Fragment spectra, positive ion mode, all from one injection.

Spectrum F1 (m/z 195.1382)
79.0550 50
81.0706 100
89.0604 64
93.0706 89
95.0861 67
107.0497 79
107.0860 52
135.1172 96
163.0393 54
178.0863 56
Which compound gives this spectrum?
Composition C12H19O2+; not identified further. Estimated probability 1.00. RT = 12.1 min.
Fragment ions: 79.0550 C6H7+; 81.0706 C6H9+; 93.0706 C7H9+; 95.0861 C7H11+; 107.0497 C7H7O+ (loss of C5H12O); 107.0860 C8H11+ (loss of C4H8O2); 135.1172 C10H15+ (loss of C2H4O2)

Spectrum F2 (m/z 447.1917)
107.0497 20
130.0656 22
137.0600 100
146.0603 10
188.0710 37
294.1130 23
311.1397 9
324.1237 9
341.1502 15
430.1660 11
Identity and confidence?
Ion C26H27N2O5+, likely [M+H]+ of C26H26N2O5; structure open. Estimated probability 1.00. RT = 12.1 min.
Fragment ions: 107.0497 C7H7O+; 130.0656 C9H8N+; 137.0600 C8H9O2+; 146.0603 C9H8NO+; 188.0710 C11H10NO2+; 294.1130 C18H16NO3+; 311.1397 C18H19N2O3+; 324.1237 C19H18NO4+; 341.1502 C19H21N2O4+; 430.1660 C26H24NO5+ (loss of NH3)

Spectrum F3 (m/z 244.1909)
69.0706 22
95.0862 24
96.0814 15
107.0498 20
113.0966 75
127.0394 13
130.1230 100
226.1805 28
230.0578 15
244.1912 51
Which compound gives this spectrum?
Ion C13H26NO3+, likely [M+H]+ of C13H25NO3; structure open. Estimated probability 0.96. RT = 12.0 min.
Ranked candidates for C13H25NO3 [M+H]+: 0.26 6-hydroxy-N-(6-oxoheptyl)hexanamide, CC(=O)CCCCCNC(=O)CCCCCO; 0.74 none of these
Fragment ions: 69.0706 C5H9+; 95.0862 C7H11+; 96.0814 C6H10N+; 107.0498 C7H7O+; 113.0966 C7H13O+; 127.0394 C6H7O3+; 130.1230 C7H16NO+; 226.1805 C13H24NO2+ (loss of H2O); 244.1912 precursor

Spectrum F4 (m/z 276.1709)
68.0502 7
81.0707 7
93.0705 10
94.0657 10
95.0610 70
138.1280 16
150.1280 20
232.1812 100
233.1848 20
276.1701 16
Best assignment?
Composition C15H22N3O2+; not identified further. Estimated probability 0.95. RT = 12.0 min.
Ranked candidates for C15H21N3O2 [M+H]+: 0.12 CCCCCc1cccn1C(Cc1cnc[nH]1)C(=O)O (in silico); 0.88 none of these
Fragment ions: 68.0502 C4H6N+; 81.0707 C6H9+; 93.0705 C7H9+; 94.0657 C6H8N+; 95.0610 C5H7N2+; 138.1280 C9H16N+; 150.1280 C10H16N+; 232.1812 C14H22N3+ (loss of CO2); 276.1701 precursor

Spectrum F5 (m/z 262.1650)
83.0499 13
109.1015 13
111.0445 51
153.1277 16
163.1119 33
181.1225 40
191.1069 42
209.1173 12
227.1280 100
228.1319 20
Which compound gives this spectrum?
Ion C12H24NO5+, likely [M+NH4]+ of C12H20O5; structure open. Estimated probability 0.99. RT = 12.1 min.
Ranked candidates for C12H20O5 [M+NH4]+: 0.30 4-Oxododecanedioic acid, O=C(O)CCCCCCCC(=O)CCC(=O)O; 0.04 6-Oxododecanedioic acid, O=C(O)CCCCCC(=O)CCCCC(=O)O; 0.66 none of these
Fragment ions: 83.0499 C5H7O+; 109.1015 C8H13+; 111.0445 C6H7O2+; 153.1277 C10H17O+; 163.1119 C11H15O+ (loss of CH9NO4); 181.1225 C11H17O2+ (loss of CH7NO3); 191.1069 C12H15O2+ (loss of H9NO3); 209.1173 C12H17O3+ (loss of 2 H2O + NH3); 227.1280 C12H19O4+ (loss of H2O + NH3)

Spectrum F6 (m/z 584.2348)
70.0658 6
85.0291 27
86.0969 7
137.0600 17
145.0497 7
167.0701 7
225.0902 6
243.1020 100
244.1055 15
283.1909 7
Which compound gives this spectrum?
Ion C27H38NO13+, likely [M+NH4]+ of C27H34O13; structure open. Estimated probability 0.98. RT = 12.1 min.
Fragment ions: 85.0291 C4H5O2+; 137.0600 C8H9O2+; 145.0497 C6H9O4+; 167.0701 C9H11O3+; 243.1020 C15H15O3+; 283.1909 C16H27O4+

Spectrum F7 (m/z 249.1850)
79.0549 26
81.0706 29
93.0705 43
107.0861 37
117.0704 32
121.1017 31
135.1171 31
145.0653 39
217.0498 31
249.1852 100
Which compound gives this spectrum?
Composition C16H25O2+; not identified further. Estimated probability 0.99. RT = 12.1 min.
Fragment ions: 79.0549 C6H7+; 81.0706 C6H9+; 93.0705 C7H9+; 107.0861 C8H11+; 117.0704 C9H9+; 121.1017 C9H13+; 135.1171 C10H15+; 249.1852 precursor

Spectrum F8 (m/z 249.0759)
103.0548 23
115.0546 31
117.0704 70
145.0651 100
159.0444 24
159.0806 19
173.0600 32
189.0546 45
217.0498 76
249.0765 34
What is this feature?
Composition C13H13O5+; not identified further. Estimated probability 0.98. RT = 12.2 min.
Fragment ions: 103.0548 C8H7+; 115.0546 C9H7+; 117.0704 C9H9+; 145.0651 C10H9O+; 159.0444 C10H7O2+ (loss of C3H6O3); 159.0806 C11H11O+ (loss of C2H2O4); 173.0600 C11H9O2+ (loss of C2H4O3); 189.0546 C11H9O3+ (loss of C2H4O2); 217.0498 C12H9O4+ (loss of CH4O); 249.0765 precursor

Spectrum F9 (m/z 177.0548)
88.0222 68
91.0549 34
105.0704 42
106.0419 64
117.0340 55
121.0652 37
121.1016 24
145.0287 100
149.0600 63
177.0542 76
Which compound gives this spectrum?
Ion C10H9O3+, likely [M+H]+ of C10H8O3; structure open. Estimated probability 0.90. RT = 12.0 min.
Fragment ions: 91.0549 C7H7+ (loss of C3H2O3); 105.0704 C8H9+ (loss of C2O3); 106.0419 C7H6O+•; 117.0340 C8H5O+ (loss of C2H4O2); 121.0652 C8H9O+ (loss of C2O2); 145.0287 C9H5O2+ (loss of CH4O); 149.0600 C9H9O2+ (loss of CO); 177.0542 precursor

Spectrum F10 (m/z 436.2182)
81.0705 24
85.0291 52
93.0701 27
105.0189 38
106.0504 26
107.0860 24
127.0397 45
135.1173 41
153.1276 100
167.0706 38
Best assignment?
Composition C19H34NO10+; not identified further. Estimated probability 1.00. RT = 12.1 min.
Fragment ions: 81.0705 C6H9+; 85.0291 C4H5O2+; 93.0701 C7H9+; 105.0189 C3H5O4+; 107.0860 C8H11+; 127.0397 C6H7O3+; 135.1173 C10H15+; 153.1276 C10H17O+; 167.0706 C9H11O3+

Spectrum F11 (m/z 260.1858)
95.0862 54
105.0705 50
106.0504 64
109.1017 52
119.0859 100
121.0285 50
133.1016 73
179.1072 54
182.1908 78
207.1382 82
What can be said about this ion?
Composition C13H26NO4+; not identified further. Estimated probability 0.91. RT = 12.0 min.
Fragment ions: 95.0862 C7H11+; 105.0705 C8H9+; 106.0504 C3H8NO3+; 109.1017 C8H13+; 119.0859 C9H11+; 121.0285 C7H5O2+; 133.1016 C10H13+; 179.1072 C11H15O2+ (loss of C2H11NO2); 182.1908 C12H24N+ (loss of CH2O4); 207.1382 C13H19O2+ (loss of 2 H2O + NH3)

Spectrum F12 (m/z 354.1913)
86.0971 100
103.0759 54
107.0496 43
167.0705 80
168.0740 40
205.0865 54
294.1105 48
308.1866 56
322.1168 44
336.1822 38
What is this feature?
Ion C18H28NO6+, likely [M+H]+ of C18H27NO6; structure open. Estimated probability 0.96. RT = 12.0 min.
Fragment ions: 86.0971 C5H12N+; 103.0759 C5H11O2+; 107.0496 C7H7O+; 167.0705 C9H11O3+; 205.0865 C12H13O3+; 294.1105 C15H18O6+•; 308.1866 C17H26NO4+ (loss of CH2O2); 336.1822 C18H26NO5+ (loss of H2O)

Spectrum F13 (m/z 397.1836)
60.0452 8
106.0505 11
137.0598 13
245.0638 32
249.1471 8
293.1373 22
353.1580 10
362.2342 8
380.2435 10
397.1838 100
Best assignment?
Ion C18H30NaO8+, likely [M+Na]+ of C18H30O8; structure open. Estimated probability 0.93. RT = 12.0 min.
Fragment ions: 137.0598 C8H9O2+; 245.0638 C8H14NaO7+; 249.1471 C13H22NaO3+; 293.1373 C14H22NaO5+; 353.1580 C16H26NaO7+ (loss of C2H4O); 397.1838 precursor

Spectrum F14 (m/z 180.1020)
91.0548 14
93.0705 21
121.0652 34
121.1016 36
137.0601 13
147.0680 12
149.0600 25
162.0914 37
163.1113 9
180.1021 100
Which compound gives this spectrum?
Composition C10H14NO2+; not identified further. Estimated probability 0.99. RT = 12.0 min.
Fragment ions: 91.0548 C7H7+ (loss of C3H7NO2); 93.0705 C7H9+ (loss of C3H5NO2); 121.0652 C8H9O+ (loss of C2H5NO); 121.1016 C9H13+ (loss of CHNO2); 137.0601 C8H9O2+ (loss of C2H5N); 147.0680 C9H9NO+•; 149.0600 C9H9O2+ (loss of CH5N); 162.0914 C10H12NO+ (loss of H2O); 180.1021 precursor

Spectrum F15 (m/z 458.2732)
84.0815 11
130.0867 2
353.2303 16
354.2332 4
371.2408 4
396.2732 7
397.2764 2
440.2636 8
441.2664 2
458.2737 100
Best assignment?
Ion C21H41NNaO8+, likely [M+Na]+ of C21H41NO8; structure open. Estimated probability 0.94. RT = 12.1 min.
Fragment ions: 84.0815 C5H10N+; 130.0867 C6H12NO2+; 353.2303 C18H34NaO5+; 396.2732 C20H39NNaO5+ (loss of CH2O3); 440.2636 C21H39NNaO7+ (loss of H2O); 458.2737 precursor

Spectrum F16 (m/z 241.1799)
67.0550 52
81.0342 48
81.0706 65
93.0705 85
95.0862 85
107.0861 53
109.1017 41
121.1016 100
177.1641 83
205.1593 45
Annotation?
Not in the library, but it fragments like 2-(7-hydroxy-6-methyloctyl)-2H-furan-5-one (CC(O)C(C)CCCCCC1C=CC(=O)O1) offset by +14.0157 = +CH2. Ion C14H25O3+, neutral C14H24O3. The formula is firmer than the structure. RT = 12.2 min.
Fragment ions: 67.0550 C5H7+; 81.0706 C6H9+; 93.0705 C7H9+; 95.0862 C7H11+; 107.0861 C8H11+; 109.1017 C8H13+; 121.1016 C9H13+; 177.1641 C13H21+ (loss of CH2O2 + H2O); 205.1593 C14H21O+ (loss of 2 H2O)

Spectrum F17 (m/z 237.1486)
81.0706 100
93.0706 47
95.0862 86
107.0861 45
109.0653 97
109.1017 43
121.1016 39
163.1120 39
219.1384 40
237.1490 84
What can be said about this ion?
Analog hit: FA 18:2;O3 | [M+H-2H2O]+ | delta -56.0626 | -C4H8. That gives C14H21O3+. Treat the relationship as a lead only. RT = 12.0 min.
Fragment ions: 81.0706 C6H9+; 93.0706 C7H9+; 95.0862 C7H11+; 107.0861 C8H11+; 109.0653 C7H9O+; 109.1017 C8H13+; 121.1016 C9H13+; 163.1120 C11H15O+ (loss of C3H6O2); 219.1384 C14H19O2+ (loss of H2O); 237.1490 precursor

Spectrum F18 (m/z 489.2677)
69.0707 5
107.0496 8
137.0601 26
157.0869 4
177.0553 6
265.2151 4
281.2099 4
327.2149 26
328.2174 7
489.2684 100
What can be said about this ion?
Ion C22H42NaO10+, likely [M+Na]+ of C22H42O10; structure open. Estimated probability 0.98. RT = 12.1 min.
Fragment ions: 69.0707 C5H9+; 107.0496 C7H7O+; 137.0601 C8H9O2+; 157.0869 C8H13O3+; 177.0553 C10H9O3+; 265.2151 C15H30NaO2+; 281.2099 C15H30NaO3+; 327.2149 C16H32NaO5+; 489.2684 precursor

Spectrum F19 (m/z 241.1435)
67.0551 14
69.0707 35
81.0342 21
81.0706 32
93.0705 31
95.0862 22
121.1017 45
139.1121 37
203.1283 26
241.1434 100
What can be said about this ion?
Composition C13H21O4+; not identified further. Estimated probability 0.99. RT = 12.1 min.
Fragment ions: 67.0551 C5H7+; 69.0707 C5H9+; 81.0342 C5H5O+; 81.0706 C6H9+; 93.0705 C7H9+; 95.0862 C7H11+; 121.1017 C9H13+; 139.1121 C9H15O+; 203.1283 C10H19O4+ (loss of C3H2); 241.1434 precursor

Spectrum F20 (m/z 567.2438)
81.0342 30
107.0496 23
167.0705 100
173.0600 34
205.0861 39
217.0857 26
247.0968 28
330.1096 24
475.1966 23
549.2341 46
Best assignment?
Ion C28H39O12+, likely [M+H]+ of C28H38O12; structure open. Estimated probability 0.99. RT = 12.0 min.
Ranked candidates for C28H38O12 [M+H]+: 0.12 COc1cc(C2OCC3C(c4cc(OC)c(OC(CO)CO)c(OC)c4)OCC23)cc(OC)c1OC(CO)CO (in silico); 0.88 none of these
Fragment ions: 81.0342 C5H5O+; 107.0496 C7H7O+; 167.0705 C9H11O3+; 173.0600 C11H9O2+; 205.0861 C12H13O3+; 247.0968 C14H15O4+; 549.2341 C28H37O11+ (loss of H2O)

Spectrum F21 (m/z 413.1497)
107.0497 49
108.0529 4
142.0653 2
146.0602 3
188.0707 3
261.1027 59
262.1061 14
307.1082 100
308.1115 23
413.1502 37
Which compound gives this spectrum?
No annotation. RT = 12.1 min

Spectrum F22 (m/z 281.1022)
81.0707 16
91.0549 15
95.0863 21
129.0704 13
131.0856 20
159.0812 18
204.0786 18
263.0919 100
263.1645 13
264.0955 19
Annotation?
Ion C14H17O6+, likely [M+H]+ of C14H16O6; structure open. Estimated probability 0.88. RT = 12.1 min.
Ranked candidates for C14H16O6 [M+H]+: 0.07 Zhepeiresinol, COc1cc(C2OCC3C(=O)OCC32)cc(OC)c1O; 0.04 CC12OC3(C)C4C(=O)OC1C1(C)OC4(C)C3C(=O)OC21; 0.89 none of these
Fragment ions: 81.0707 C6H9+; 91.0549 C7H7+; 95.0863 C7H11+; 129.0704 C10H9+; 131.0856 C10H11+; 159.0812 C11H11O+; 204.0786 C12H12O3+•; 263.0919 C14H15O5+ (loss of H2O)

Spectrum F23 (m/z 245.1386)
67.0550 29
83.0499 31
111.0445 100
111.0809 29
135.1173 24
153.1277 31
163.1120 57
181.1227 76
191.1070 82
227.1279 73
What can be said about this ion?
Ion C12H21O5+, likely [M+H]+ of C12H20O5; structure open. Estimated probability 0.97. RT = 12.1 min.
Ranked candidates for C12H20O5 [M+H]+: 0.18 4-Oxododecanedioic acid, O=C(O)CCCCCCCC(=O)CCC(=O)O; 0.82 none of these
Fragment ions: 67.0550 C5H7+; 83.0499 C5H7O+; 111.0445 C6H7O2+; 111.0809 C7H11O+; 135.1173 C10H15+; 153.1277 C10H17O+ (loss of C2H4O4); 163.1120 C11H15O+ (loss of CH6O4); 181.1227 C11H17O2+ (loss of CH2O2 + H2O); 191.1070 C12H15O2+ (loss of 3 H2O); 227.1279 C12H19O4+ (loss of H2O)

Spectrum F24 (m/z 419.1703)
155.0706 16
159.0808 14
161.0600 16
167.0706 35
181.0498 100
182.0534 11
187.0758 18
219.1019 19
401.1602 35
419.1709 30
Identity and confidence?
Ion C22H27O8+, likely [M+H]+ of C22H26O8; structure open. Estimated probability 0.98. RT = 12.1 min.
Ranked candidates for C22H26O8 [M+H]+: 0.11 syringaresinol, COc1cc(C2OCC3C(c4cc(OC)c(O)c(OC)c4)OCC23)cc(OC)c1O; 0.05 COc1cc(C(=O)C2COC(c3cc(OC)c(O)c(OC)c3)C2C)cc(OC)c1O (in silico); 0.84 none of these
Fragment ions: 155.0706 C8H11O3+; 159.0808 C11H11O+; 161.0600 C10H9O2+; 167.0706 C9H11O3+; 181.0498 C9H9O4+; 187.0758 C12H11O2+; 219.1019 C13H15O3+; 401.1602 C22H25O7+ (loss of H2O); 419.1709 precursor

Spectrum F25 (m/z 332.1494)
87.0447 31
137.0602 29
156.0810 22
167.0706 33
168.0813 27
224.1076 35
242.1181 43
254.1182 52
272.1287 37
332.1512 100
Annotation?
Ion C18H22NO5+, likely [M+H]+ of C18H21NO5; structure open. Estimated probability 0.88. RT = 12.0 min.
Fragment ions: 87.0447 C4H7O2+; 137.0602 C8H9O2+; 156.0810 C11H10N+; 167.0706 C9H11O3+; 168.0813 C12H10N+; 224.1076 C15H14NO+; 242.1181 C15H16NO2+ (loss of C3H6O3); 254.1182 C16H16NO2+ (loss of C2H6O3); 272.1287 C16H18NO3+ (loss of C2H4O2); 332.1512 precursor

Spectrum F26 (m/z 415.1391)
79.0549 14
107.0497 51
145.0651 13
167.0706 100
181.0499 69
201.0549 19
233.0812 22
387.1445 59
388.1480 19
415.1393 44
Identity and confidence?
Composition C22H23O8+; not identified further. Estimated probability 0.99. RT = 12.0 min.
Fragment ions: 79.0549 C6H7+; 107.0497 C7H7O+; 145.0651 C10H9O+; 167.0706 C9H11O3+; 181.0499 C9H9O4+; 201.0549 C12H9O3+; 233.0812 C13H13O4+; 387.1445 C21H23O7+ (loss of CO); 415.1393 precursor

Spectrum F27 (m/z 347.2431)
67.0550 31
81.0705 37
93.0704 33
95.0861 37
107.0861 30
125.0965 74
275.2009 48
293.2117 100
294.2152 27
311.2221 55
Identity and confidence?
Ion C18H35O6+, likely [M+H]+ of C18H34O6; structure open. Estimated probability 0.95. RT = 12.0 min.
Fragment ions: 67.0550 C5H7+; 81.0705 C6H9+; 93.0704 C7H9+; 95.0861 C7H11+; 107.0861 C8H11+; 125.0965 C8H13O+; 275.2009 C18H27O2+ (loss of H8O4); 293.2117 C18H29O3+ (loss of 3 H2O); 311.2221 C18H31O4+ (loss of 2 H2O)

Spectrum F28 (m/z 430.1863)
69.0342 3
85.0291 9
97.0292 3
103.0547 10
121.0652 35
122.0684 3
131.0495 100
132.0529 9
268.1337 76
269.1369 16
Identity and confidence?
Ion C23H28NO7+, likely [M+H]+ of C23H27NO7; structure open. Estimated probability 0.99. RT = 12.1 min.
Ranked candidates for C23H27NO7 [M+H]+: 0.19 O=C(C=Cc1ccccc1)NCCc1ccc(OC2OC(CO)C(O)C(O)C2O)cc1 (in silico); 0.81 none of these
Fragment ions: 85.0291 C4H5O2+; 103.0547 C8H7+; 121.0652 C8H9O+; 131.0495 C9H7O+; 268.1337 C17H18NO2+

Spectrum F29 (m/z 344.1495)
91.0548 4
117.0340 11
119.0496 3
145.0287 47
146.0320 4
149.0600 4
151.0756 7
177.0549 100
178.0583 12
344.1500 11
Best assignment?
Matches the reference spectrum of n-feruloyl-3-methoxytyramine. Formula C19H21NO5, ion [M+H]+, structure COc1cc(C=CC(O)=NCCc2ccc(O)c(OC)c2)ccc1O. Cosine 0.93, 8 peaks. RT = 12.1 min.
Fragment ions: 117.0340 C8H5O+; 119.0496 C8H7O+; 145.0287 C9H5O2+; 149.0600 C9H9O2+; 151.0756 C9H11O2+; 177.0549 C10H9O3+; 344.1500 precursor

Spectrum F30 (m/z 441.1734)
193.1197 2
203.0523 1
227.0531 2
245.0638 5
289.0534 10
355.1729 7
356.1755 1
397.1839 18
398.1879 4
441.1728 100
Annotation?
Ion C19H30NaO10+, likely [M+Na]+ of C19H30O10; structure open. Estimated probability 0.90. RT = 12.0 min.
Fragment ions: 227.0531 C8H12NaO6+; 245.0638 C8H14NaO7+; 289.0534 C9H14NaO9+; 397.1839 C18H30NaO8+ (loss of CO2); 441.1728 precursor

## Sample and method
Organism or sample type: Cyrtopodium glutiniferum
Acquired on: Q Exactive Plus
Study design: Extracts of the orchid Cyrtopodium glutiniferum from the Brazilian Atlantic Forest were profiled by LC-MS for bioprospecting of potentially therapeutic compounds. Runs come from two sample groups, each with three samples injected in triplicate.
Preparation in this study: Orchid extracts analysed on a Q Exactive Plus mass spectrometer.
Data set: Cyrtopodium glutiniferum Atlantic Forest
